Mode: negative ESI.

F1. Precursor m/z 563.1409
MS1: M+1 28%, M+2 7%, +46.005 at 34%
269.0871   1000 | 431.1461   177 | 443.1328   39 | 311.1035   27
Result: Composition C26H27O14-; not identified further. Retention 2823 s. CE 35.
Peaks: 269.0871 C9H17O9-
Structure candidates for C25H26O12 [M+HCOO]-, most likely first: 6'-Malonyl-3-Glu Medicarpin (NMR), COc1ccc2c(c1)OC1c3ccc(OC4OC(COC(=O)CC(=O)O)C(O)C(O)C4O)cc3OCC21 30% | not listed 70%

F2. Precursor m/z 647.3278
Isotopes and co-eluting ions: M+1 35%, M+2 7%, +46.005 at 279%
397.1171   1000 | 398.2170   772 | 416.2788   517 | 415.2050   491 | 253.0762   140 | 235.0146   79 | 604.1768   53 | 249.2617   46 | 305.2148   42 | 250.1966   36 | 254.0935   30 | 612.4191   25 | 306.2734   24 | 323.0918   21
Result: C31H42F3N8O4- fits the precursor and fragments; [M-H]- of C31H43F3N8O4. Structure not assigned. Retention 3945 s. CE 35.

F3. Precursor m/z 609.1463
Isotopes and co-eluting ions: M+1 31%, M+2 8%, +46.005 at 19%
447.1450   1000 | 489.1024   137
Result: Composition C27H29O16-; not identified further. Retention 2178 s. CE 35.
Peaks: 489.1024 C23H21O12- (loss of C4H8O4)

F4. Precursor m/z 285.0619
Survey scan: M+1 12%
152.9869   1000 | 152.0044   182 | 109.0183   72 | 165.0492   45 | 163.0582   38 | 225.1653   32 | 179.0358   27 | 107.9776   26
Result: C10H13ClF3N2O2- fits the precursor and fragments; [M-H]- of C10H14ClF3N2O2. Structure not assigned. Retention 2145 s. CE 35.
Peaks: 109.0183 C2H6ClN2O- (loss of C8H7F3O) | 165.0492 C7H11ClFO- (loss of C3H2F2N2O)

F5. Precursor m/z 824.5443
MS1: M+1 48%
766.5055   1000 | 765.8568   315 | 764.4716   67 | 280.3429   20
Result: Composition C45H79NO10P-; not identified further. Class: Glycerophospholipids. Retention 4832 s. CE 35.
Peaks: 766.5055 C42H73NO9P- (loss of C3H6O)

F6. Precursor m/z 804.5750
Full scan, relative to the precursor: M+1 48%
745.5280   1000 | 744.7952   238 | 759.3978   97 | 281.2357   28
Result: Composition C43H83NO10P-; not identified further. Class: Glycerophospholipids. Retention 5470 s. CE 35.
Peaks: 745.5280 C40H76NO9P-•

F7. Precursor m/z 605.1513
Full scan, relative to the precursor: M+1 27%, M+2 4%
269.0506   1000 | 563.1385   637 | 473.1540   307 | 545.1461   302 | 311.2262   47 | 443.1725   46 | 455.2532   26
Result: Likely formula C28H30O15 ([M-H]-, ion C28H29O15-). Retention 3047 s. CE 35.
Peaks: 269.0506 C8H13O10- | 443.1725 C24H27O8- (loss of C4H2O7) | 563.1385 C26H27O14- (loss of C2H2O)
Structure candidates for C28H30O15 [M-H]-, most likely first: 6''-Acetylapiin, CC(=O)OCC1OC(Oc2cc(O)c3c(=O)cc(-c4ccc(O)cc4)oc3c2)C(OC2OCC(O)(CO)C2O)C(O)C1O 7% | CC(=O)OC1C(Oc2cc(O)c3c(=O)cc(-c4ccc(O)cc4)oc3c2)OC(COC2OCC(O)(CO)C2O)C(O)C1O 5% | not listed 88%

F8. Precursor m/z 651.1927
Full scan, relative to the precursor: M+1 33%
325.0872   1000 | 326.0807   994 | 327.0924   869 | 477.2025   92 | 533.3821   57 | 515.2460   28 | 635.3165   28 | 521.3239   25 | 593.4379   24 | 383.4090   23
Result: Composition C30H35O16-; not identified further. Retention 2227 s. CE 35.
Peaks: 325.0872 C22H13O3- | 326.0807 C18H14O6-• | 327.0924 C11H19O11-

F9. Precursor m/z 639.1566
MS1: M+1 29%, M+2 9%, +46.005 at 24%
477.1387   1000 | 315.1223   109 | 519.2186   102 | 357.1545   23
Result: Composition C28H31O17-; not identified further. Retention 2237 s. CE 35.
Peaks: 477.1387 C23H25O11- (loss of C5H6O6)

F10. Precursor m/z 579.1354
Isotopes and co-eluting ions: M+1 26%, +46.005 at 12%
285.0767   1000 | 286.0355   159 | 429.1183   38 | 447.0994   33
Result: Composition C26H27O15-; not identified further. Retention 2674 s. CE 35.
Peaks: 285.0767 C16H13O5-

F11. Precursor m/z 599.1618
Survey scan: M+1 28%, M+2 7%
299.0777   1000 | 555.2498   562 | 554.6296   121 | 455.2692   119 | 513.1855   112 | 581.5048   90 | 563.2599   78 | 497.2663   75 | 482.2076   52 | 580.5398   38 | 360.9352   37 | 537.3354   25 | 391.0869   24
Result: Composition C26H31O16-; not identified further. Retention 2148 s. CE 35.
Peaks: 299.0777 C13H15O8-

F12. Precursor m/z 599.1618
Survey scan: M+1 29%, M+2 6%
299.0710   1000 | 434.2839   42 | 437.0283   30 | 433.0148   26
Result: Composition C26H31O16-; not identified further. Retention 1803 s. CE 35.
Peaks: 299.0710 C20H11O3-

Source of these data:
Listed for the study as a whole: Petroselinum crispum, blank sample
Instrument: LTQ-FT (Thermo Fisher Scientific)
Sample metadata: cultivar: Paramount; organism: Petroselinum crispum; tissue: shoot
Data set: LC-MS analysis of parsley
